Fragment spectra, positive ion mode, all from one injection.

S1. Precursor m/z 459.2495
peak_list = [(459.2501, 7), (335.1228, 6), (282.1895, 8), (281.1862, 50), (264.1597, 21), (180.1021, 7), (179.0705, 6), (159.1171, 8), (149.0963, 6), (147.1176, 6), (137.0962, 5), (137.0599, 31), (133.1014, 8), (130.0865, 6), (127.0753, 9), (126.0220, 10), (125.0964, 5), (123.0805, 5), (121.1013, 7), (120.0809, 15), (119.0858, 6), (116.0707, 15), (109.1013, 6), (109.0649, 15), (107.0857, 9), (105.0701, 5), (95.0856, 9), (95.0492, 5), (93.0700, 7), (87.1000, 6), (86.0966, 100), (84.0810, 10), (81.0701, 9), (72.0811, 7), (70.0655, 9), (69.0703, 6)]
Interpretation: C25H35N2O6+; most likely C25H34N2O6 as [M+H]+. No structure assigned. Class: Phenols. Retention 3.1 min.
Candidates for C25H34N2O6 [M+H]+, with the chance of each: COc1cc(CCC(=O)NCCCCCNC(=O)CCc2ccc(O)c(OC)c2)ccc1O (in silico), p=16%; COc1ccc(CCC(=O)NCCCCCNC(=O)CCc2ccc(OC)c(O)c2)cc1O (in silico), p=4%; other, p=80%
Peaks: m/z 69.0703 C5H9+; m/z 70.0655 C4H8N+; m/z 72.0811 C4H10N+; m/z 81.0701 C6H9+; m/z 84.0810 C5H10N+; m/z 86.0966 C5H12N+; m/z 93.0700 C7H9+; m/z 95.0492 C6H7O+; m/z 95.0856 C7H11+; m/z 105.0701 C8H9+; m/z 107.0857 C8H11+; m/z 109.0649 C7H9O+; m/z 109.1013 C8H13+; m/z 116.0707 C5H10NO2+; m/z 119.0858 C9H11+; m/z 120.0809 C8H10N+; m/z 123.0805 C8H11O+; m/z 125.0964 C8H13O+; m/z 127.0753 C7H11O2+; m/z 130.0865 C6H12NO2+; m/z 133.1014 C10H13+; m/z 137.0599 C8H9O2+; m/z 137.0962 C9H13O+; m/z 147.1176 C11H15+; m/z 149.0963 C10H13O+; m/z 159.1171 C12H15+; m/z 179.0705 C10H11O3+; m/z 180.1021 C10H14NO2+; m/z 264.1597 C15H22NO3+ (C10H13NO3 lost); m/z 281.1862 C15H25N2O3+ (C10H10O3 lost); m/z 459.2501 precursor

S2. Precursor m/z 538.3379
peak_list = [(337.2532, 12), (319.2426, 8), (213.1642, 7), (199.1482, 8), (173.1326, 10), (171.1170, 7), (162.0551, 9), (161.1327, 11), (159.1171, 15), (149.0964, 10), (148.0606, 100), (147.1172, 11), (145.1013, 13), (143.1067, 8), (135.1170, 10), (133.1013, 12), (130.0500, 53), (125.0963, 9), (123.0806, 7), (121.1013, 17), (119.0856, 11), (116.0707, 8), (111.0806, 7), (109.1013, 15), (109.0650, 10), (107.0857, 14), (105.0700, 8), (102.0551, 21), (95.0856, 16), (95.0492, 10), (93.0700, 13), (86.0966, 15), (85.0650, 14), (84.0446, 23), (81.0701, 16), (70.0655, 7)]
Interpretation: C29H48NO8+; most likely C29H47NO8 as [M+H]+. No structure assigned. Class: Steroids and steroid derivatives. Retention 3.4 min.
Peaks: m/z 70.0655 C4H8N+; m/z 81.0701 C6H9+; m/z 84.0446 C4H6NO+; m/z 85.0650 C5H9O+; m/z 86.0966 C5H12N+; m/z 93.0700 C7H9+; m/z 95.0492 C6H7O+; m/z 95.0856 C7H11+; m/z 102.0551 C4H8NO2+; m/z 105.0700 C8H9+; m/z 107.0857 C8H11+; m/z 109.0650 C7H9O+; m/z 109.1013 C8H13+; m/z 111.0806 C7H11O+; m/z 116.0707 C5H10NO2+; m/z 119.0856 C9H11+; m/z 123.0806 C8H11O+; m/z 125.0963 C8H13O+; m/z 130.0500 C5H8NO3+; m/z 133.1013 C10H13+; m/z 135.1170 C10H15+; m/z 143.1067 C8H15O2+; m/z 145.1013 C11H13+; m/z 147.1172 C11H15+; m/z 148.0606 C5H10NO4+; m/z 149.0964 C10H13O+; m/z 159.1171 C12H15+; m/z 161.1327 C12H17+; m/z 162.0551 C9H8NO2+; m/z 171.1170 C13H15+; m/z 173.1326 C13H17+; m/z 199.1482 C15H19+; m/z 213.1642 C16H21+

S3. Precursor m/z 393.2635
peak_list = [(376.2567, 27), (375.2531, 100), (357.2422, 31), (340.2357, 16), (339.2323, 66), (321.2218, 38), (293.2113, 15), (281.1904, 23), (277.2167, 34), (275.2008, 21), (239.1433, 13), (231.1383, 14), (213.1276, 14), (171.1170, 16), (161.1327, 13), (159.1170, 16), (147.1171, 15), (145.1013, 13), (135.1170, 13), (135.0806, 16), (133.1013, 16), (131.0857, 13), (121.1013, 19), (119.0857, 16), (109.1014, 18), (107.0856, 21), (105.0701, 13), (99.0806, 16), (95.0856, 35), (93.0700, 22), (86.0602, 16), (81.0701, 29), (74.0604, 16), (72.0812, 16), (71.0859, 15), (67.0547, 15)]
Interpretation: Precursor ion composition C23H37O5+; no structure assigned. Retention 3.6 min.
Peaks: m/z 67.0547 C5H7+; m/z 71.0859 C5H11+; m/z 81.0701 C6H9+; m/z 93.0700 C7H9+; m/z 95.0856 C7H11+; m/z 99.0806 C6H11O+; m/z 105.0701 C8H9+; m/z 107.0856 C8H11+; m/z 109.1014 C8H13+; m/z 119.0857 C9H11+; m/z 131.0857 C10H11+; m/z 133.1013 C10H13+; m/z 135.0806 C9H11O+; m/z 135.1170 C10H15+; m/z 145.1013 C11H13+; m/z 147.1171 C11H15+; m/z 159.1170 C12H15+; m/z 161.1327 C12H17+; m/z 171.1170 C13H15+; m/z 213.1276 C15H17O+ (C8H20O4 lost); m/z 231.1383 C15H19O2+ (C8H18O3 lost); m/z 275.2008 C18H27O2+ (C5H10O3 lost); m/z 277.2167 C18H29O2+ (C5H8O3 lost); m/z 281.1904 C20H25O+ (C3H12O4 lost); m/z 293.2113 C18H29O3+ (C5H8O2 lost); m/z 321.2218 C23H29O+ (H8O4 lost); m/z 339.2323 C23H31O2+ (3 H2O lost); m/z 357.2422 C23H33O3+ (2 H2O lost); m/z 375.2531 C23H35O4+ (H2O lost)

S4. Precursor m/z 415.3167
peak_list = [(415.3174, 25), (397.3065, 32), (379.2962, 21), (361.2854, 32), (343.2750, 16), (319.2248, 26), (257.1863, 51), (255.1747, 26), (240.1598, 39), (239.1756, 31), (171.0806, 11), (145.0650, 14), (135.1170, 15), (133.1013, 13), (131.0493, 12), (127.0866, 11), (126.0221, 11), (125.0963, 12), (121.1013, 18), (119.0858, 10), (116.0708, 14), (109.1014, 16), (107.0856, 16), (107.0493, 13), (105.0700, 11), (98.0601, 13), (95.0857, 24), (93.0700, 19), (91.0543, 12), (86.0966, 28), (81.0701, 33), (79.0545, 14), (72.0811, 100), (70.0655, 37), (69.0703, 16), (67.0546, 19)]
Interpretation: C22H43N2O5+; most likely C22H42N2O5 as [M+H]+. No structure assigned. Retention 3.2 min.
Peaks: m/z 67.0546 C5H7+; m/z 69.0703 C5H9+; m/z 70.0655 C4H8N+; m/z 72.0811 C4H10N+; m/z 79.0545 C6H7+; m/z 81.0701 C6H9+; m/z 86.0966 C5H12N+; m/z 91.0543 C7H7+; m/z 93.0700 C7H9+; m/z 95.0857 C7H11+; m/z 98.0601 C5H8NO+; m/z 105.0700 C8H9+; m/z 107.0493 C7H7O+; m/z 107.0856 C8H11+; m/z 109.1014 C8H13+; m/z 116.0708 C5H10NO2+; m/z 119.0858 C9H11+; m/z 125.0963 C8H13O+; m/z 127.0866 C6H11N2O+; m/z 131.0493 C9H7O+; m/z 133.1013 C10H13+; m/z 135.1170 C10H15+; m/z 145.0650 C10H9O+; m/z 171.0806 C12H11O+; m/z 239.1756 C13H23N2O2+ (C9H20O3 lost); m/z 240.1598 C13H22NO3+ (C9H21NO2 lost); m/z 257.1863 C13H25N2O3+ (C9H18O2 lost); m/z 343.2750 C22H35N2O+ (H8O4 lost); m/z 361.2854 C22H37N2O2+ (3 H2O lost); m/z 379.2962 C22H39N2O3+ (2 H2O lost); m/z 397.3065 C22H41N2O4+ (H2O lost); m/z 415.3174 precursor

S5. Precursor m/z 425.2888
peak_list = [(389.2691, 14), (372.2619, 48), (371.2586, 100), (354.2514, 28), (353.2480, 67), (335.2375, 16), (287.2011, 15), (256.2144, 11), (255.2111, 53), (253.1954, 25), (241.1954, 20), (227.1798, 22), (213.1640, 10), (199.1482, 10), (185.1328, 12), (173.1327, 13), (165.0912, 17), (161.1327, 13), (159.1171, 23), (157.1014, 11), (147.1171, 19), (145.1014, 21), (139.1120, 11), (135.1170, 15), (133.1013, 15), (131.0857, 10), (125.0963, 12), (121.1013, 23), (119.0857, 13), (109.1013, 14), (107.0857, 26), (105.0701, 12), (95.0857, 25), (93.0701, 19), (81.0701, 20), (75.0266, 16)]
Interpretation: C24H41O6+; most likely C24H40O6 as [M+H]+. No structure assigned. Retention 3.5 min.
Peaks: m/z 81.0701 C6H9+; m/z 93.0701 C7H9+; m/z 95.0857 C7H11+; m/z 105.0701 C8H9+; m/z 107.0857 C8H11+; m/z 109.1013 C8H13+; m/z 119.0857 C9H11+; m/z 125.0963 C8H13O+; m/z 131.0857 C10H11+; m/z 133.1013 C10H13+; m/z 135.1170 C10H15+; m/z 139.1120 C9H15O+; m/z 145.1014 C11H13+; m/z 147.1171 C11H15+; m/z 157.1014 C12H13+; m/z 159.1171 C12H15+; m/z 161.1327 C12H17+; m/z 165.0912 C10H13O2+; m/z 173.1327 C13H17+; m/z 185.1328 C14H17+; m/z 199.1482 C15H19+; m/z 213.1640 C16H21+; m/z 227.1798 C17H23+ (C7H18O6 lost); m/z 335.2375 C24H31O+ (H10O5 lost); m/z 353.2480 C24H33O2+ (H8O4 lost); m/z 371.2586 C24H35O3+ (3 H2O lost); m/z 389.2691 C24H37O4+ (2 H2O lost)

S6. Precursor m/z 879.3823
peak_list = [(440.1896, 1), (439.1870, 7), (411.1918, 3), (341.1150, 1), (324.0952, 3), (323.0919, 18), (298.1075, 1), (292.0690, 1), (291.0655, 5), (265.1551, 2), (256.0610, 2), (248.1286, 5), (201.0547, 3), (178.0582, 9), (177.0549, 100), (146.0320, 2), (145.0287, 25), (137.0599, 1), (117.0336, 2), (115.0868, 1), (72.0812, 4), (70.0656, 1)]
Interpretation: No confident match or formula. Retention 3.5 min.

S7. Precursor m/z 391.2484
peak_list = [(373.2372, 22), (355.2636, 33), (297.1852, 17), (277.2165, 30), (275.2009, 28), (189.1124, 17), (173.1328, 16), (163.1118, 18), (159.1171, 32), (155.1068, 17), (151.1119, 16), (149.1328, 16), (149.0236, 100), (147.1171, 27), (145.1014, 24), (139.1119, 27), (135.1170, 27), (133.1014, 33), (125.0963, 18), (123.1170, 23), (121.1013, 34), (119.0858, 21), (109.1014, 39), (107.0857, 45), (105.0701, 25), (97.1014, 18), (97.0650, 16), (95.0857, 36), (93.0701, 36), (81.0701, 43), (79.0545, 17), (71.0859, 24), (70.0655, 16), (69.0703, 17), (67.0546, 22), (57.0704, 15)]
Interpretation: Level 4: C23H35O5+. Retention 3.5 min.
Peaks: m/z 57.0704 C4H9+; m/z 67.0546 C5H7+; m/z 69.0703 C5H9+; m/z 71.0859 C5H11+; m/z 79.0545 C6H7+; m/z 81.0701 C6H9+; m/z 93.0701 C7H9+; m/z 95.0857 C7H11+; m/z 97.0650 C6H9O+; m/z 97.1014 C7H13+; m/z 105.0701 C8H9+; m/z 107.0857 C8H11+; m/z 109.1014 C8H13+; m/z 119.0858 C9H11+; m/z 123.1170 C9H15+; m/z 125.0963 C8H13O+; m/z 133.1014 C10H13+; m/z 135.1170 C10H15+; m/z 139.1119 C9H15O+; m/z 145.1014 C11H13+; m/z 147.1171 C11H15+; m/z 149.0236 C8H5O3+; m/z 149.1328 C11H17+; m/z 151.1119 C10H15O+; m/z 155.1068 C9H15O2+; m/z 159.1171 C12H15+; m/z 163.1118 C11H15O+; m/z 173.1328 C13H17+; m/z 189.1124 C9H17O4+; m/z 275.2009 C18H27O2+ (C5H8O3 lost); m/z 277.2165 C18H29O2+ (C5H6O3 lost); m/z 297.1852 C20H25O2+ (C3H10O3 lost); m/z 373.2372 C23H33O4+ (H2O lost)

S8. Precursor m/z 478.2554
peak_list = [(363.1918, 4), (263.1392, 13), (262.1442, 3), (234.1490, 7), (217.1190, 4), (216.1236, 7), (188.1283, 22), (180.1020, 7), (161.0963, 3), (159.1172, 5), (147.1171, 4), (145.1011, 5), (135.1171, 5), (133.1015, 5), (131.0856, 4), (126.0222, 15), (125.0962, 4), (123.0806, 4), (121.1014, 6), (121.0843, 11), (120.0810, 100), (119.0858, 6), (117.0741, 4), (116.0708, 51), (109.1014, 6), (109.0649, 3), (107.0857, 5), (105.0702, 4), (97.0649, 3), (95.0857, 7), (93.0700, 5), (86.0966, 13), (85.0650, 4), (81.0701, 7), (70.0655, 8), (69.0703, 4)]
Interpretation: C24H36N3O7+; most likely C24H35N3O7 as [M+H]+. No structure assigned. Class: Carboxylic acids and derivatives. Retention 3.3 min.
Peaks: m/z 70.0655 C4H8N+; m/z 81.0701 C6H9+; m/z 86.0966 C5H12N+; m/z 93.0700 C7H9+; m/z 95.0857 C7H11+; m/z 107.0857 C8H11+; m/z 109.1014 C8H13+; m/z 116.0708 C5H10NO2+; m/z 119.0858 C9H11+; m/z 120.0810 C8H10N+; m/z 133.1015 C10H13+; m/z 135.1171 C10H15+; m/z 145.1011 C11H13+; m/z 159.1172 C12H15+; m/z 180.1020 C10H14NO2+; m/z 188.1283 C9H18NO3+; m/z 216.1236 C10H18NO4+; m/z 234.1490 C14H20NO2+; m/z 263.1392 C14H19N2O3+

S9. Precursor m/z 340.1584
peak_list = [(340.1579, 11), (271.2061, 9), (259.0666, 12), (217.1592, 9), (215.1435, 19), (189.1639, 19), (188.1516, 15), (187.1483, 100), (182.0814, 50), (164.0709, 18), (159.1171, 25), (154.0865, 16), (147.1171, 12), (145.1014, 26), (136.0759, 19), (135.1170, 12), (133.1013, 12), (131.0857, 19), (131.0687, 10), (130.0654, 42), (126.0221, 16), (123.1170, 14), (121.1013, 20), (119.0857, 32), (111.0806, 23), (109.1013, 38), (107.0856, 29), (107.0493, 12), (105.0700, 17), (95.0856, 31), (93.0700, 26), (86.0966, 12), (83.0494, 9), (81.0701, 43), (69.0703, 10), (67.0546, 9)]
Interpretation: Ion formula C17H26NO4S+; adduct and structure open. Retention 3.1 min.
Peaks: m/z 67.0546 C5H7+; m/z 69.0703 C5H9+; m/z 81.0701 C6H9+; m/z 83.0494 C5H7O+; m/z 86.0966 C5H12N+; m/z 93.0700 C7H9+; m/z 95.0856 C7H11+; m/z 105.0700 C8H9+; m/z 107.0493 C7H7O+; m/z 107.0856 C8H11+; m/z 109.1013 C8H13+; m/z 111.0806 C7H11O+; m/z 119.0857 C9H11+; m/z 123.1170 C9H15+; m/z 126.0221 C2H8NO3S+; m/z 130.0654 C9H8N+; m/z 131.0857 C10H11+; m/z 133.1013 C10H13+; m/z 135.1170 C10H15+; m/z 136.0759 C8H10NO+; m/z 145.1014 C11H13+ (C6H13NO4S lost); m/z 147.1171 C11H15+ (C6H11NO4S lost); m/z 154.0865 C8H12NO2+ (C9H14O2S lost); m/z 159.1171 C12H15+ (C5H11NO4S lost); m/z 164.0709 C9H10NO2+ (C8H16O2S lost); m/z 182.0814 C9H12NO3+ (C8H14OS lost); m/z 187.1483 C14H19+ (C3H7NO4S lost); m/z 189.1639 C14H21+ (C3H5NO4S lost); m/z 215.1435 C15H19O+ (C2H7NO3S lost); m/z 217.1592 C15H21O+ (C2H5NO3S lost); m/z 340.1579 precursor

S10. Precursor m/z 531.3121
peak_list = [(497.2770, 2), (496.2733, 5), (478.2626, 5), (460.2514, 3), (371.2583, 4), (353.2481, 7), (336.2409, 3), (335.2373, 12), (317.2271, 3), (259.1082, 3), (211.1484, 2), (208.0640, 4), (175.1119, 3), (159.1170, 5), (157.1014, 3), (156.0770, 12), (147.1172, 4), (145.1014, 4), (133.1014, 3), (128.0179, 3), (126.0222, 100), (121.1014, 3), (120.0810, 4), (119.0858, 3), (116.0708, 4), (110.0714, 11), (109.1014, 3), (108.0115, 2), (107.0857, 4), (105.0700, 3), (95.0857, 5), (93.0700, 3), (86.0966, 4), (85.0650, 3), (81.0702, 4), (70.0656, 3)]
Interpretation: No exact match. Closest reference: taurohyocholic acid, CC(CCC(=O)NCCS(=O)(=O)O)C1CCC2C3C(O)C(O)C4CC(O)CCC4(C)C3CCC12C ([M+NH4]+ 533.3255), shifted by -2.0157 (-H2). Formula C26H43NO7S, [M+NH4]+. The link is tentative. Retention 3.3 min.
Peaks: m/z 81.0702 C6H9+; m/z 85.0650 C5H9O+; m/z 93.0700 C7H9+; m/z 95.0857 C7H11+; m/z 105.0700 C8H9+; m/z 107.0857 C8H11+; m/z 108.0115 C2H6NO2S+; m/z 109.1014 C8H13+; m/z 119.0858 C9H11+; m/z 126.0222 C2H8NO3S+; m/z 133.1014 C10H13+; m/z 145.1014 C11H13+; m/z 147.1172 C11H15+; m/z 157.1014 C12H13+; m/z 159.1170 C12H15+; m/z 175.1119 C12H15O+; m/z 208.0640 C7H14NO4S+; m/z 211.1484 C16H19+

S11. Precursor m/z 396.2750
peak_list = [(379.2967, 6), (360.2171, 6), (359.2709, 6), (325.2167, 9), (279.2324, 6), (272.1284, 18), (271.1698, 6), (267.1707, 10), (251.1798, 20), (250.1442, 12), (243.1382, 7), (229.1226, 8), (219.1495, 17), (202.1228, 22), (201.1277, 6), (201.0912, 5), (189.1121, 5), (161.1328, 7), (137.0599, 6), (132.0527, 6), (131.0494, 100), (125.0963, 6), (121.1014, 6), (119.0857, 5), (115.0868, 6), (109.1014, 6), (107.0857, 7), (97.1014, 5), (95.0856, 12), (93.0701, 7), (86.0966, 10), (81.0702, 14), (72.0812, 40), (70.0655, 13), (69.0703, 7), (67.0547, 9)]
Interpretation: Ion formula C22H38NO5+; adduct and structure open. Retention 3.5 min.
Peaks: m/z 67.0547 C5H7+; m/z 69.0703 C5H9+; m/z 81.0702 C6H9+; m/z 93.0701 C7H9+; m/z 95.0856 C7H11+; m/z 97.1014 C7H13+; m/z 107.0857 C8H11+; m/z 109.1014 C8H13+; m/z 119.0857 C9H11+; m/z 125.0963 C8H13O+; m/z 131.0494 C9H7O+; m/z 137.0599 C8H9O2+; m/z 161.1328 C12H17+; m/z 189.1121 C9H17O4+; m/z 201.0912 C13H13O2+ (C9H25NO3 lost); m/z 201.1277 C14H17O+ (C8H21NO4 lost); m/z 202.1228 C13H16NO+ (C9H22O4 lost); m/z 250.1442 C14H20NO3+ (C8H18O2 lost); m/z 251.1798 C19H23+ (C3H15NO5 lost); m/z 279.2324 C18H31O2+ (C4H7NO3 lost); m/z 325.2167 C22H29O2+ (H9NO3 lost)

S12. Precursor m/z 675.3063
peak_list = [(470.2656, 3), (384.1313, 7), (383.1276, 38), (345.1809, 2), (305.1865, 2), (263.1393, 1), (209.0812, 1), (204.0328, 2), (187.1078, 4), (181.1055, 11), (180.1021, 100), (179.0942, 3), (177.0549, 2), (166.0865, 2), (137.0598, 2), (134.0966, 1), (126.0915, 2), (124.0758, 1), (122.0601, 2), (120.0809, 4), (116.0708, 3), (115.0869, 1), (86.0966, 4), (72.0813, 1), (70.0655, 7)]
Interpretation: Unknown. Retention 3.4 min.

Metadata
Sample origin: Mus musculus
MS platform: Q Exactive
Preparation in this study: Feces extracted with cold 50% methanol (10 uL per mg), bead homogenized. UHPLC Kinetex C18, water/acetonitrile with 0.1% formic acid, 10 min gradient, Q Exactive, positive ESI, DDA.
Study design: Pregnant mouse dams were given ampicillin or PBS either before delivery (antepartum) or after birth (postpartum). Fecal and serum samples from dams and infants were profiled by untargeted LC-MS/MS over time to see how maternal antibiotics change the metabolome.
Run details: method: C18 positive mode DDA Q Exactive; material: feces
Title: Maternal Infant Mouse Antibiotics
